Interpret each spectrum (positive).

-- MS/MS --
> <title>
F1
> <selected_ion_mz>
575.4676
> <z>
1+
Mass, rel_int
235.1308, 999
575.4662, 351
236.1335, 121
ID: No annotation. RT 6.8 min.

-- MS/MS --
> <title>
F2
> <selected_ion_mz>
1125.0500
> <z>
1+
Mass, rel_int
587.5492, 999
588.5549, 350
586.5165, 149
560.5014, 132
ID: Unknown. RT 7.1 min.

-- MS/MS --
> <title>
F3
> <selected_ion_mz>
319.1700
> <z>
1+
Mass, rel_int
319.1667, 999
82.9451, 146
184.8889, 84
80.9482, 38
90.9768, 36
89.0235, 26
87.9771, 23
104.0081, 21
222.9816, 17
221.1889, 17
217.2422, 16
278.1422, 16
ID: Not annotated. RT 7.2 min.

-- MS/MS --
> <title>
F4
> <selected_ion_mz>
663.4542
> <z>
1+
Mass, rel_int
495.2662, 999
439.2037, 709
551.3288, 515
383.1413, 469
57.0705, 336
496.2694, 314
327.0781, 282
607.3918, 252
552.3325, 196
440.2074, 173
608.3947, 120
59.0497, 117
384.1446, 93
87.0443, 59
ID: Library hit: Tris(2,4-di-tert-butylphenyl)phosphate; C42H63O4P; [M+H]+; CC(C)(C)c1ccc(OP(=O)(Oc2ccc(C(C)(C)C)cc2C(C)(C)C)Oc2ccc(C(C)(C)C)cc2C(C)(C)C)c(C(C)(C)C)c1. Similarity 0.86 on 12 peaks. RT 7.2 min.
Assigned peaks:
  607.3918 C38H56O4P+ loss of C4H8
  551.3288 C34H48O4P+ loss of C8H16
  495.2662 C30H40O4P+ loss of C12H24
  439.2037 C26H32O4P+
  383.1413 C22H24O4P+
  327.0781 C18H16O4P+

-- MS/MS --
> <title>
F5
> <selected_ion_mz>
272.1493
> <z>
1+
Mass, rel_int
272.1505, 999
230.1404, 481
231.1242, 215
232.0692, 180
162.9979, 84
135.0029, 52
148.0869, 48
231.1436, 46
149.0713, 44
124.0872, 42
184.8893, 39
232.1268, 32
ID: Unassigned. RT 7.3 min.

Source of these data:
Organism: Homo sapiens
MS platform: Q Exactive
Extract: ethanol-water (9:1)
Material: feces
Method: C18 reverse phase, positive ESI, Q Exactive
Time: day 3
Repository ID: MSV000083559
